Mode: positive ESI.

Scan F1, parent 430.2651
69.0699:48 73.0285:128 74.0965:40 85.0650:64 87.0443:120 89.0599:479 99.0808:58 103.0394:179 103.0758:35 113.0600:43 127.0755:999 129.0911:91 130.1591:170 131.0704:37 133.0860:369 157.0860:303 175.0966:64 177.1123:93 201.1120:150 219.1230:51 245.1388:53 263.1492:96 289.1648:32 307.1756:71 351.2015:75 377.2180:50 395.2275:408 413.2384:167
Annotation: Likely formula C18H36O10 ([M+NH4]+, ion C18H40NO10+). Confidence 0.97. Retention time: 217 s.
Peak assignments: 413.2384: C18H37O10+ (NH3 lost); 395.2275: C18H35O9+ (H2O + NH3 lost); 377.2180: C18H33O8+ (2 H2O + NH3 lost); 351.2015: C16H31O8+ (C2H9NO2 lost); 219.1230: C10H19O5+; 201.1120: C10H17O4+; 177.1123: C8H17O4+; 175.0966: C8H15O4+; 157.0860: C8H13O3+; 133.0860: C6H13O3+; 129.0911: C7H13O2+; 127.0755: C7H11O2+; 113.0600: C6H9O2+; 103.0394: C4H7O3+; 99.0808: C6H11O+; 89.0599: C4H9O2+; 87.0443: C4H7O2+; 85.0650: C5H9O+; 73.0285: C3H5O2+; 69.0699: C5H9+

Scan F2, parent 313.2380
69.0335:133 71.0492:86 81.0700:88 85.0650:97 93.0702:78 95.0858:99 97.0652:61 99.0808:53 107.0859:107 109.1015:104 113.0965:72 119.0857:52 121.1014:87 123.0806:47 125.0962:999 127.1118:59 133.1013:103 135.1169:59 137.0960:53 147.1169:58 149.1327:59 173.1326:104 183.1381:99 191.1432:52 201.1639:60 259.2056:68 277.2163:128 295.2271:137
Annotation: Ion formula C18H33O4+; adduct and structure open. Confidence 1.00. Retention time: 249 s.
Peak assignments: 295.2271: C18H31O3+ (H2O lost); 277.2163: C18H29O2+ (2 H2O lost); 259.2056: C18H27O+ (3 H2O lost); 201.1639: C15H21+; 183.1381: C11H19O2+; 149.1327: C11H17+; 147.1169: C11H15+; 137.0960: C9H13O+; 135.1169: C10H15+; 133.1013: C10H13+; 127.1118: C8H15O+; 125.0962: C8H13O+; 123.0806: C8H11O+; 121.1014: C9H13+; 119.0857: C9H11+; 113.0965: C7H13O+; 109.1015: C8H13+; 107.0859: C8H11+; 99.0808: C6H11O+; 97.0652: C6H9O+; 95.0858: C7H11+; 93.0702: C7H9+; 85.0650: C5H9O+; 81.0700: C6H9+; 71.0492: C4H7O+; 69.0335: C4H5O+

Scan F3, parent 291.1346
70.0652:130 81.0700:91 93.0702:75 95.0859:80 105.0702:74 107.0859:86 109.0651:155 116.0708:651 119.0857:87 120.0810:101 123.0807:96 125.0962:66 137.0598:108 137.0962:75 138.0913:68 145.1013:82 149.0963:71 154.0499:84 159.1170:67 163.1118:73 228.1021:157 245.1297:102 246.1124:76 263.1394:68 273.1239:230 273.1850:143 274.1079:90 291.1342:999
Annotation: Ion formula C15H19N2O4+; adduct and structure open. Confidence 1.00. Retention time: 240 s.
Peak assignments: 291.1342: C15H19N2O4+ (precursor); 274.1079: C15H16NO4+ (NH3 lost); 273.1239: C15H17N2O3+ (H2O lost); 263.1394: C14H19N2O3+ (CO lost); 246.1124: C14H16NO3+ (CH3NO lost); 245.1297: C14H17N2O2+ (CH2O2 lost); 228.1021: C14H14NO2+ (CH5NO2 lost); 163.1118: C11H15O+; 159.1170: C12H15+; 154.0499: C7H8NO3+; 149.0963: C10H13O+; 145.1013: C11H13+; 138.0913: C8H12NO+; 137.0962: C9H13O+; 137.0598: C8H9O2+; 125.0962: C8H13O+; 123.0807: C8H11O+; 120.0810: C8H10N+; 119.0857: C9H11+; 116.0708: C5H10NO2+; 109.0651: C7H9O+; 107.0859: C8H11+; 105.0702: C8H9+; 95.0859: C7H11+; 93.0702: C7H9+; 81.0700: C6H9+; 70.0652: C4H8N+

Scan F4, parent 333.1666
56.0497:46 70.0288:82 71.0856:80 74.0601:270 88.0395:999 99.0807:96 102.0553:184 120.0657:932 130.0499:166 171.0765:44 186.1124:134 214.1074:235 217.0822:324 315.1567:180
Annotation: Likely formula C14H24N2O7 ([M+H]+, ion C14H25N2O7+). Confidence 1.00. Retention time: 222 s.
Ranked candidates for C14H24N2O7 [M+H]+: 0.19 CCCCCC(=O)NC(CC(=O)O)C(=O)NC(C(=O)O)C(C)O (in silico); 0.81 none of these
Peak assignments: 217.0822: C8H13N2O5+; 214.1074: C10H16NO4+; 186.1124: C9H16NO3+; 171.0765: C7H11N2O3+; 130.0499: C5H8NO3+; 120.0657: C4H10NO3+; 102.0553: C4H8NO2+; 99.0807: C6H11O+; 88.0395: C3H6NO2+; 74.0601: C3H8NO+; 71.0856: C5H11+; 70.0288: C3H4NO+; 56.0497: C3H6N+

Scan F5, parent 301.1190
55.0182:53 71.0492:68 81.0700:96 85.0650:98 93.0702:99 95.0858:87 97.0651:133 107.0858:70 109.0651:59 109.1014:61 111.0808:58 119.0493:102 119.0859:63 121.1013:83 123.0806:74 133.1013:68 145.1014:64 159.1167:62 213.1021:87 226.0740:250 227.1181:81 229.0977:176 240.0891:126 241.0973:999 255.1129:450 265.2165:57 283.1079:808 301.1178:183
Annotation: Ion formula C16H17N2O4+; adduct and structure open. Confidence 1.00. Retention time: 229 s.
Peak assignments: 301.1178: C16H17N2O4+ (precursor); 283.1079: C16H15N2O3+ (H2O lost); 255.1129: C15H15N2O2+ (CH2O2 lost); 241.0973: C14H13N2O2+ (C2H4O2 lost); 240.0891: C14H12N2O2+•; 229.0977: C13H13N2O2+ (C3H4O2 lost); 227.1181: C14H15N2O+ (C2H2O3 lost); 226.0740: C13H10N2O2+•; 213.1021: C13H13N2O+ (C3H4O3 lost); 159.1167: C12H15+; 145.1014: C11H13+; 133.1013: C10H13+; 123.0806: C8H11O+; 121.1013: C9H13+; 119.0859: C9H11+; 119.0493: C8H7O+; 111.0808: C7H11O+; 109.1014: C8H13+; 109.0651: C7H9O+; 107.0858: C8H11+; 97.0651: C6H9O+; 95.0858: C7H11+; 93.0702: C7H9+; 85.0650: C5H9O+; 81.0700: C6H9+; 71.0492: C4H7O+; 55.0182: C3H3O+

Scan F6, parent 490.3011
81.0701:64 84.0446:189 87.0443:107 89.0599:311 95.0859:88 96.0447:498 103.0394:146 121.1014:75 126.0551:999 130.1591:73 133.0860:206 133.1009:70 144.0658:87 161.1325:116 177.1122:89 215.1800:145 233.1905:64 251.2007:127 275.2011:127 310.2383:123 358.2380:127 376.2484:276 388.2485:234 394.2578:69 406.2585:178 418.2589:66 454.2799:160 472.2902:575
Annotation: Ion C24H44NO9+; neutral C24H43NO9, RDBE 4; structure open. Retention time: 218 s.
Peak assignments: 472.2902: C24H42NO8+ (H2O lost); 454.2799: C24H40NO7+ (2 H2O lost); 418.2589: C24H36NO5+ (H8O4 lost); 406.2585: C23H36NO5+ (CH8O4 lost); 394.2578: C22H36NO5+ (C2H8O4 lost); 388.2485: C23H34NO4+; 376.2484: C22H34NO4+; 358.2380: C22H32NO3+; 310.2383: C18H32NO3+; 251.2007: C16H27O2+; 233.1905: C16H25O+; 215.1800: C16H23+; 177.1122: C8H17O4+; 161.1325: C12H17+; 144.0658: C6H10NO3+; 133.1009: C10H13+; 133.0860: C6H13O3+; 130.1591: C8H20N+; 126.0551: C6H8NO2+; 121.1014: C9H13+; 103.0394: C4H7O3+; 96.0447: C5H6NO+; 95.0859: C7H11+; 89.0599: C4H9O2+; 87.0443: C4H7O2+; 84.0446: C4H6NO+; 81.0701: C6H9+

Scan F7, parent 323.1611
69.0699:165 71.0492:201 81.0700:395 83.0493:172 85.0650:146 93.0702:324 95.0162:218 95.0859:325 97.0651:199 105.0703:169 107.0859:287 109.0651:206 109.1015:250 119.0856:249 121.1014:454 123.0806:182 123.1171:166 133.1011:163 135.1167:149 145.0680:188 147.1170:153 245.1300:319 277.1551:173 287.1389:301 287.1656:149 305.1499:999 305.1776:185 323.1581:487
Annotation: Best ion formula, uncertain: C16H23N2O5+. Confidence 0.82. Retention time: 225 s.
Peak assignments: 323.1581: C16H23N2O5+ (precursor); 305.1499: C16H21N2O4+ (H2O lost); 287.1389: C16H19N2O3+ (2 H2O lost); 277.1551: C15H21N2O3+ (CH2O2 lost); 147.1170: C11H15+; 135.1167: C10H15+; 133.1011: C10H13+; 123.1171: C9H15+; 123.0806: C8H11O+; 121.1014: C9H13+; 119.0856: C9H11+; 109.1015: C8H13+; 109.0651: C7H9O+; 107.0859: C8H11+; 105.0703: C8H9+; 97.0651: C6H9O+; 95.0859: C7H11+; 93.0702: C7H9+; 85.0650: C5H9O+; 83.0493: C5H7O+; 81.0700: C6H9+; 71.0492: C4H7O+; 69.0699: C5H9+

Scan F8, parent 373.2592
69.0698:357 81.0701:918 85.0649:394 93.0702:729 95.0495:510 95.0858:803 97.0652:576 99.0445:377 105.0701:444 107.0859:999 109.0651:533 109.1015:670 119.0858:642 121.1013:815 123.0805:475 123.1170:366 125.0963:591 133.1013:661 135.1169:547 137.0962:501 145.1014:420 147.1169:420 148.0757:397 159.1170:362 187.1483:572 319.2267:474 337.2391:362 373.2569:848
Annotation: Ion formula C20H37O6+; adduct and structure open. Confidence 0.95. Retention time: 245 s.
Peak assignments: 373.2569: C20H37O6+ (precursor); 319.2267: C20H31O3+ (3 H2O lost); 187.1483: C14H19+; 159.1170: C12H15+; 147.1169: C11H15+; 145.1014: C11H13+; 137.0962: C9H13O+; 135.1169: C10H15+; 133.1013: C10H13+; 125.0963: C8H13O+; 123.1170: C9H15+; 123.0805: C8H11O+; 121.1013: C9H13+; 119.0858: C9H11+; 109.1015: C8H13+; 109.0651: C7H9O+; 107.0859: C8H11+; 105.0701: C8H9+; 99.0445: C5H7O2+; 97.0652: C6H9O+; 95.0858: C7H11+; 95.0495: C6H7O+; 93.0702: C7H9+; 85.0649: C5H9O+; 81.0701: C6H9+; 69.0698: C5H9+

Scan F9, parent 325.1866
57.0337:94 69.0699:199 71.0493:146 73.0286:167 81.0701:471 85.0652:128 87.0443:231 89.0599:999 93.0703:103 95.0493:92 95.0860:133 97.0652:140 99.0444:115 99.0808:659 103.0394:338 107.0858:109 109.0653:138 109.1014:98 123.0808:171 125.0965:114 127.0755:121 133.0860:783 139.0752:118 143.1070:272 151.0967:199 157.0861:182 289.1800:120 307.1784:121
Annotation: Likely formula C14H28O8 ([M+H]+, ion C14H29O8+). Confidence 0.94. Retention time: 216 s.
Peak assignments: 157.0861: C8H13O3+; 151.0967: C6H15O4+; 143.1070: C8H15O2+; 139.0752: C8H11O2+; 133.0860: C6H13O3+; 127.0755: C7H11O2+; 125.0965: C8H13O+; 123.0808: C8H11O+; 109.1014: C8H13+; 109.0653: C7H9O+; 107.0858: C8H11+; 103.0394: C4H7O3+; 99.0808: C6H11O+; 99.0444: C5H7O2+; 97.0652: C6H9O+; 95.0860: C7H11+; 95.0493: C6H7O+; 93.0703: C7H9+; 89.0599: C4H9O2+; 87.0443: C4H7O2+; 85.0652: C5H9O+; 81.0701: C6H9+; 73.0286: C3H5O2+; 71.0493: C4H7O+; 69.0699: C5H9+; 57.0337: C3H5O+

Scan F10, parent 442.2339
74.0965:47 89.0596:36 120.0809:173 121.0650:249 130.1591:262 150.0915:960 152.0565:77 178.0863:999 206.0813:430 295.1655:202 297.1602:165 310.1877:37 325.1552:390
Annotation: Likely formula C24H31N3O5 ([M+H]+, ion C24H32N3O5+). Class: Carboxylic acids and derivatives. Confidence 0.99. Retention time: 223 s.
Peak assignments: 325.1552: C19H21N2O3+; 297.1602: C18H21N2O2+; 295.1655: C15H23N2O4+; 206.0813: C11H12NO3+; 178.0863: C10H12NO2+; 150.0915: C9H12NO+; 130.1591: C8H20N+; 121.0650: C8H9O+; 120.0809: C8H10N+; 74.0965: C4H12N+

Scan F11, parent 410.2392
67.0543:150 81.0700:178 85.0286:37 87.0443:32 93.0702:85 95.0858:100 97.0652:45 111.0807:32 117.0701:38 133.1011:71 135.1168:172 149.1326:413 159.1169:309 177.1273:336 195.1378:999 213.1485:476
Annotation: Likely formula C18H32O9 ([M+NH4]+, ion C18H36NO9+). Confidence 0.98. Retention time: 224 s.
Peak assignments: 213.1485: C12H21O3+; 195.1378: C12H19O2+; 177.1273: C12H17O+; 159.1169: C12H15+; 149.1326: C11H17+; 135.1168: C10H15+; 133.1011: C10H13+; 97.0652: C6H9O+; 95.0858: C7H11+; 93.0702: C7H9+; 81.0700: C6H9+; 67.0543: C5H7+

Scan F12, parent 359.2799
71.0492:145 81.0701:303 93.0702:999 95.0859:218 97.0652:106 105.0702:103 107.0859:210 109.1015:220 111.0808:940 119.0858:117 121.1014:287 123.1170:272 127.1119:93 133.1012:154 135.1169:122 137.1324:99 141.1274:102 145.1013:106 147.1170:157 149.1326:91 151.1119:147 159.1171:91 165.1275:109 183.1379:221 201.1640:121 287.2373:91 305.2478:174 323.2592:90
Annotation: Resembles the [M+H]+ spectrum of FA 18:1;O2 (m/z 315.2530); the precursor differs by +C2H4O. Formula C20H38O5, [M+H]+. The link is tentative. Retention time: 238 s.
Peak assignments: 323.2592: C20H35O3+ (2 H2O lost); 305.2478: C20H33O2+ (3 H2O lost); 183.1379: C11H19O2+; 165.1275: C11H17O+; 159.1171: C12H15+; 151.1119: C10H15O+; 149.1326: C11H17+; 147.1170: C11H15+; 145.1013: C11H13+; 141.1274: C9H17O+; 137.1324: C10H17+; 135.1169: C10H15+; 127.1119: C8H15O+; 123.1170: C9H15+; 121.1014: C9H13+; 119.0858: C9H11+; 111.0808: C7H11O+; 109.1015: C8H13+; 107.0859: C8H11+; 105.0702: C8H9+; 97.0652: C6H9O+; 95.0859: C7H11+; 93.0702: C7H9+; 81.0701: C6H9+; 71.0492: C4H7O+

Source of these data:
Source given for the study: Cyanobacteria
MS platform: Q Exactive
Preparation in this study: DOM extracted on PPL solid-phase cartridges; LC-MS/MS on a Q Exactive.
Study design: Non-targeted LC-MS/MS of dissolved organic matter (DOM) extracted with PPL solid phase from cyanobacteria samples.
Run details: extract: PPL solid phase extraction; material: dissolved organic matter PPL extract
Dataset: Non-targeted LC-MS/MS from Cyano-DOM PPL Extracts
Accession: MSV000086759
